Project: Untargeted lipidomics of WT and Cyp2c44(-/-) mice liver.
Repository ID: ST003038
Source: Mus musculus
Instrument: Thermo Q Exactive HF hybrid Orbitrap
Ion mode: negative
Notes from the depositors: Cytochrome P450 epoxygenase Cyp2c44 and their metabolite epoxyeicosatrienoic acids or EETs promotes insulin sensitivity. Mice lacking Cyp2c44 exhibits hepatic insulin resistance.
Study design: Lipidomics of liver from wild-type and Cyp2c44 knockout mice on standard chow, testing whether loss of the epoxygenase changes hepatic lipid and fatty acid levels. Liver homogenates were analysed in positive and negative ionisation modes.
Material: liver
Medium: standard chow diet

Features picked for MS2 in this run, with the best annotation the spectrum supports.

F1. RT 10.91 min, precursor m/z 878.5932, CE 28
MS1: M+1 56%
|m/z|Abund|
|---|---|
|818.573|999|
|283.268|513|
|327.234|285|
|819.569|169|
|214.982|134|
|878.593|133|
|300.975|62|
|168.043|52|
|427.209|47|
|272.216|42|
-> Likely formula C48H84NO8P ([M+HCOO]-, ion C49H85NO10P-). Class: Glycerophospholipids.
Annotated peaks: 878.593 C49H85NO10P- (precursor); 818.573 C47H81NO8P- loss of C2H4O2; 427.209 C32H27O-; 327.234 C22H31O2-; 300.975 C10H6O9P-; 168.043 C4H11NO4P-

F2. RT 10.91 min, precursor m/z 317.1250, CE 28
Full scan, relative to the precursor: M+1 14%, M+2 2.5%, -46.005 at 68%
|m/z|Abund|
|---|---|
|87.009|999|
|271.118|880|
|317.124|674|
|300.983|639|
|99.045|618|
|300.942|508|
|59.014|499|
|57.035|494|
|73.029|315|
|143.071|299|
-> Composition C14H21O8-; not identified further.
Annotated peaks: 317.124 C14H21O8- (precursor); 143.071 C7H11O3-; 99.045 C5H7O2-; 87.009 C3H3O3-; 73.029 C3H5O2-; 59.014 C2H3O2-; 57.035 C3H5O-

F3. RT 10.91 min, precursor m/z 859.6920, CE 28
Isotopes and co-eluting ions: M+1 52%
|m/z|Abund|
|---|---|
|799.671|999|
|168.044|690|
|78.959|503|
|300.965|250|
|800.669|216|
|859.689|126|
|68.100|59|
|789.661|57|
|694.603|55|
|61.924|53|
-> sphingomyelin; SM 42:1;O2; C47H95N2O6P; [M+HCOO]-.
Annotated peaks: 859.689 C48H96N2O8P- (precursor); 799.671 C46H92N2O6P- loss of C2H4O2; 168.044 C4H11NO4P-; 78.959 O3P-

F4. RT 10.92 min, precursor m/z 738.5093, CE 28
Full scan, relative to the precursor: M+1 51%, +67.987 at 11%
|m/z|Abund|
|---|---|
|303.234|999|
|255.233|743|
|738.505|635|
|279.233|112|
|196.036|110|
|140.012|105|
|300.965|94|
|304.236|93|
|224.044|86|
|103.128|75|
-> Head-group and chain ions give phosphatidylethanolamine: PE 16:0_20:4, C41H74NO8P, [M-H]-. Chain lengths come from the fragments; sn-positions and double-bond positions are open.
Annotated peaks: 738.505 C41H73NO8P- (precursor); 303.234 C20H31O2-; 279.233 C18H31O2-; 255.233 C16H31O2-; 140.012 C2H7NO4P-

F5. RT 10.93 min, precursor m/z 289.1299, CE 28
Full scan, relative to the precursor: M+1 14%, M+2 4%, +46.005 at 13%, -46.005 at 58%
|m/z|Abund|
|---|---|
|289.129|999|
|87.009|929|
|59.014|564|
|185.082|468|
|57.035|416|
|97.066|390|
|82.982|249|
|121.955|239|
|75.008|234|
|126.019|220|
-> Best ion formula, uncertain: C13H21O7-.
Annotated peaks: 289.129 C13H21O7- (precursor); 185.082 C9H13O4-; 97.066 C6H9O-; 87.009 C3H3O3-; 75.008 C2H3O3-; 59.014 C2H3O2-; 57.035 C3H5O-

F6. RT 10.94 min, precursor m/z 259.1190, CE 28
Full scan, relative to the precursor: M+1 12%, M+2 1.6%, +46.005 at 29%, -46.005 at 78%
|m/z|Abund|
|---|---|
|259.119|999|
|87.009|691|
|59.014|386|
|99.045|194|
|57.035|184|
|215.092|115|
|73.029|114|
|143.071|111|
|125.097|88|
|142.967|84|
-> Composition C12H19O6-; not identified further.
Annotated peaks: 259.119 C12H19O6- (precursor); 215.092 C10H15O5- loss of C2H4O; 143.071 C7H11O3-; 125.097 C8H13O-; 99.045 C5H7O2-; 87.009 C3H3O3-; 73.029 C3H5O2-; 59.014 C2H3O2-; 57.035 C3H5O-

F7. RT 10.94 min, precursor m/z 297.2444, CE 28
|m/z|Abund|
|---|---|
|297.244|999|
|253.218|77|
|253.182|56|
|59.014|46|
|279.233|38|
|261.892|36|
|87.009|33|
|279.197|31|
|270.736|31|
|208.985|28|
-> Composition C18H33O3-; not identified further.
Annotated peaks: 297.244 C18H33O3- (precursor); 279.233 C18H31O2- loss of H2O; 253.218 C16H29O2- loss of C2H4O; 253.182 C15H25O3- loss of C3H8; 87.009 C3H3O3-; 59.014 C2H3O2-

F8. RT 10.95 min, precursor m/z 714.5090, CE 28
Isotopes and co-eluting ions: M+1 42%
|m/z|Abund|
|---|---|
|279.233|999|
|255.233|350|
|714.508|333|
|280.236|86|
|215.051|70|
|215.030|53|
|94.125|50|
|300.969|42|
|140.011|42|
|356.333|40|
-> [M-H]- of PE 16:0_18:2, C39H74NO8P (rule-based lipid annotation).
Annotated peaks: 714.508 C39H73NO8P- (precursor); 356.333 C25H42N-; 279.233 C18H31O2-; 255.233 C16H31O2-; 140.011 C2H7NO4P-
